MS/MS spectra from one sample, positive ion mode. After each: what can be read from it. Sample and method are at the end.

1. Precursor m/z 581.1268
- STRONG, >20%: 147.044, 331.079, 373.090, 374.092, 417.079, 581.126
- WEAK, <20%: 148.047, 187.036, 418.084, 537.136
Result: Likely formula C27H26O13 ([M+Na]+, ion C27H26NaO13+). Confidence 0.99. Retention 4.8 min.
Peak formulas, by exact mass: 147.044 C9H7O2+; 187.036 C9H8NaO3+; 537.136 C26H26NaO11+; 581.126 C27H26NaO13+ precursor
Candidates for C27H26O13 [M+Na]+, with the chance of each: O=C(O)CC(=O)OCC1OC(OC(=O)C=Cc2ccc(O)cc2)C(O)C(OC(=O)C=Cc2ccc(O)cc2)C1O (in silico): 0.09; O=C(O)CC(=O)OCC1OC(OC(=O)C=Cc2ccc(O)cc2)C(OC(=O)C=Cc2ccc(O)cc2)C(O)C1O (in silico): 0.06; O=C(O)CC(=O)OCC1OC(OC(=O)C=Cc2ccc(O)cc2)C(O)C(O)C1OC(=O)C=Cc1ccc(O)cc1 (in silico): 0.03; something else: 0.82

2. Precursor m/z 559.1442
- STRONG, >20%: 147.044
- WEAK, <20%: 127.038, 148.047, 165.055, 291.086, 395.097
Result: Likely formula C27H26O13 ([M+H]+, ion C27H27O13+). Confidence 0.93. Retention 4.8 min.
Peak formulas, by exact mass: 127.038 C6H7O3+; 147.044 C9H7O2+; 165.055 C9H9O3+; 291.086 C15H15O6+; 395.097 C18H19O10+
Candidates for C27H26O13 [M+H]+, with the chance of each: O=C(O)CC(=O)OCC1OC(OC(=O)C=Cc2ccc(O)cc2)C(O)C(OC(=O)C=Cc2ccc(O)cc2)C1O (in silico): 0.17; O=C(O)CC(=O)OCC1OC(OC(=O)C=Cc2ccc(O)cc2)C(OC(=O)C=Cc2ccc(O)cc2)C(O)C1O (in silico): 0.03; something else: 0.80

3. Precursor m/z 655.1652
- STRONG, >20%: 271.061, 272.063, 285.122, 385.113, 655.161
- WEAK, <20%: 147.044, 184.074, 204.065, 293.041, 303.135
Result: Unassigned. Retention 4.9 min.

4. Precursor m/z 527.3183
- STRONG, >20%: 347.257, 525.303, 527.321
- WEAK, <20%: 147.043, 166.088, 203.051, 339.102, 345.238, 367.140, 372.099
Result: No confident match or formula. Retention 5.0 min.

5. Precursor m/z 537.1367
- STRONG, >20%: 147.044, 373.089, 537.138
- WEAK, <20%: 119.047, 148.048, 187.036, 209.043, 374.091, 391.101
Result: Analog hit: 2-({6-O-[(2E)-3-(4-Hydroxyphenyl)-2-propenoyl]-beta-D-glucopyranosyl}oxy)-3-phenylacrylic acid | O=C(C=Cc1ccc(O)cc1)OCC1OC(OC(=Cc2ccccc2)C(=O)O)C(O)C(O)C1O | [M+Na]+ | delta +42.0106 | +C2H2O. Formula C26H26O11, [M+Na]+. The link is tentative. Retention 5.1 min.
Peak formulas, by exact mass: 119.047 C6H8NaO+; 147.044 C9H7O2+; 187.036 C9H8NaO3+; 209.043 C10H9O5+; 537.138 C26H26NaO11+ precursor

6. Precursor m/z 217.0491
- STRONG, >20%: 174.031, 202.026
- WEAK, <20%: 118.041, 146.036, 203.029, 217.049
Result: [M+H]+ of Bergapten (C12H8O4); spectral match. COc1c2ccoc2cc2oc(=O)ccc12 The spectrum does not separate it from Isobergaptene (COc1cc2occc2c2oc(=O)ccc12). Compound class: Phenylpropanoids and polyketides / Coumarins and derivatives. Retention 5.2 min.
Peak formulas, by exact mass: 174.031 C10H6O3+•; 202.026 C11H6O4+•; 217.049 C12H9O4+ precursor

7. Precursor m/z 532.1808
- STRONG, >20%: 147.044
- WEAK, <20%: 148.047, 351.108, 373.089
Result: Likely formula C26H26O11 ([M+NH4]+, ion C26H30NO11+). Confidence 0.98. Retention 5.2 min.
Peak formulas, by exact mass: 147.044 C9H7O2+; 351.108 C17H19O8+; 373.089 C19H17O8+

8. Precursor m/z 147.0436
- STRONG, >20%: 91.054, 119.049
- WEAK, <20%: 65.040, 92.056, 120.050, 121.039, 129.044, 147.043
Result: Ion formula C9H7O2+; adduct and structure open. Confidence 1.00. Retention 5.2 min.
Peak formulas, by exact mass: 91.054 C7H7+; 119.049 C8H7O+; 147.043 C9H7O2+ precursor

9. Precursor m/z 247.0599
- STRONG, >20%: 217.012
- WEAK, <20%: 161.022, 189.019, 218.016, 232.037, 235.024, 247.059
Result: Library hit: Isopimpinellin; C13H10O5; [M+H]+; COc1c2ccoc2c(OC)c2oc(=O)ccc12. Retention 5.3 min.
Peak formulas, by exact mass: 161.022 C9H5O3+; 232.037 C12H8O5+•; 247.059 C13H11O5+ precursor

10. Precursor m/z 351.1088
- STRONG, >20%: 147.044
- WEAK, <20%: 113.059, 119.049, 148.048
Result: Ion formula C17H19O8+; adduct and structure open. Confidence 1.00. Retention 5.6 min.
Peak formulas, by exact mass: 113.059 C6H9O2+; 119.049 C8H7O+; 147.044 C9H7O2+

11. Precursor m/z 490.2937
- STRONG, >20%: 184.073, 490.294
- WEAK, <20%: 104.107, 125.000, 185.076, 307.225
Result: lysophosphatidylcholine; LPC 16:3; C24H44NO7P; [M+H]+. Double-bond position and branching are not determined. Retention 6.0 min.
Peak formulas, by exact mass: 104.107 C5H14NO+; 125.000 C2H6O4P+; 184.073 C5H15NO4P+; 307.225 C19H31O3+; 490.294 C24H45NO7P+ precursor

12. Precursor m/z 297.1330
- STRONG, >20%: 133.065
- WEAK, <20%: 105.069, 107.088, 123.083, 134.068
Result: Likely formula C15H20O6 ([M+H]+, ion C15H21O6+). Confidence 0.92. Retention 6.0 min.
Peak formulas, by exact mass: 105.069 C8H9+; 133.065 C9H9O+

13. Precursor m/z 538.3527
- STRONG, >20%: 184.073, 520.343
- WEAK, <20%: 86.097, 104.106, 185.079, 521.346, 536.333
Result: Likely formula C26H52NO8P ([M+H]+, ion C26H53NO8P+). Class: Glycerophospholipids. Confidence 0.96. Retention 6.1 min.
Peak formulas, by exact mass: 184.073 C5H15NO4P+

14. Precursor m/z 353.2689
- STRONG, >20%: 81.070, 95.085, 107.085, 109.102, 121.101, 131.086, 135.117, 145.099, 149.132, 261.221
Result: Ion formula C21H37O4+; adduct and structure open. Confidence 1.00. Retention 6.4 min.
Peak formulas, by exact mass: 81.070 C6H9+; 95.085 C7H11+; 107.085 C8H11+; 109.102 C8H13+; 121.101 C9H13+; 131.086 C10H11+; 135.117 C10H15+; 149.132 C11H17+; 261.221 C18H29O+

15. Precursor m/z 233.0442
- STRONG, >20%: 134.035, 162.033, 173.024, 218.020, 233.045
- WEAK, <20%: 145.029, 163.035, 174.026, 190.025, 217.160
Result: Likely formula C12H8O5 ([M+H]+, ion C12H9O5+). Class: Coumarins and derivatives. Confidence 0.99. Retention 6.6 min.
Peak formulas, by exact mass: 134.035 C8H6O2+•; 145.029 C9H5O2+; 218.020 C11H6O5+•; 233.045 C12H9O5+ precursor
Candidates for C12H8O5 [M+H]+, with the chance of each: 8-Hydroxybergapten, COc1c2ccoc2c(O)c2oc(=O)ccc12: 0.06; 5-Hydroxyxanthotoxin, COc1c2occc2c(O)c2ccc(=O)oc12: 0.06; 6-hydroxy-5-methoxyfuro[2,3-h]chromen-2-one, COc1c(O)c2occc2c2oc(=O)ccc12 (in silico): 0.03; something else: 0.85

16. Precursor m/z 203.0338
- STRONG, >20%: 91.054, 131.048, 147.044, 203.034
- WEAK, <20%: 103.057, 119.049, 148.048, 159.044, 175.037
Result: Ion formula C11H7O4+; adduct and structure open. Confidence 1.00. Retention 6.6 min.
Peak formulas, by exact mass: 119.049 C8H7O+; 131.048 C9H7O+; 147.044 C9H7O2+; 159.044 C10H7O2+; 203.034 C11H7O4+ precursor

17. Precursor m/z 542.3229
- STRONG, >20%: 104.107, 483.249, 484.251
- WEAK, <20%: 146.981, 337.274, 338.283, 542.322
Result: Likely formula C26H50NO7P ([M+Na]+, ion C26H50NNaO7P+). Class: Glycerophospholipids. Confidence 0.99. Retention 6.8 min.
Peak formulas, by exact mass: 104.107 C5H14NO+; 146.981 C2H5NaO4P+; 337.274 C21H37O3+; 338.283 C24H36N+; 483.249 C23H41NaO7P+; 542.322 C26H50NNaO7P+ precursor

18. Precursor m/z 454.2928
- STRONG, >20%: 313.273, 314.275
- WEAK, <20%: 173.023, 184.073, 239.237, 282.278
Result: Ion formula C21H45NO7P+; adduct and structure open. Class: Glycerophospholipids. Confidence 1.00. Retention 7.0 min.
Peak formulas, by exact mass: 184.073 C5H15NO4P+; 239.237 C16H31O+; 282.278 C18H36NO+; 313.273 C19H37O3+

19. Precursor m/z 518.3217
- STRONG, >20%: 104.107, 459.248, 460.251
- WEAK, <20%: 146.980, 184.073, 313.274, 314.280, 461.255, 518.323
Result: Level 3: C24H50NO7P | [M+Na]+ | LPC 16:0 or isomer. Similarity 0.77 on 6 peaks. Retention 7.0 min.
Peak formulas, by exact mass: 104.107 C5H14NO+; 313.274 C19H37O3+; 459.248 C21H41NaO7P+; 518.323 C24H50NNaO7P+ precursor

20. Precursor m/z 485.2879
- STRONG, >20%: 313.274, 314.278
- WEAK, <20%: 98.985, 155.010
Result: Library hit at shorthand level: LPG 16:0 | C22H45O9P | [M+H]+. Belongs to lysophosphatidylglycerol. Retention 7.1 min.
Peak formulas, by exact mass: 155.010 C3H8O5P+; 313.274 C19H37O3+

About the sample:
Source given for the study: food metagenome
Mass spectrometer: maXis
Preparation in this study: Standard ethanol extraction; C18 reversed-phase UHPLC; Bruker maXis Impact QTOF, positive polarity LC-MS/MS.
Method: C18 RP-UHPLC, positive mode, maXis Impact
Extract: ethanol
Material: dried parsley
Study: GFOP - Food - Plate20 fruit/veg
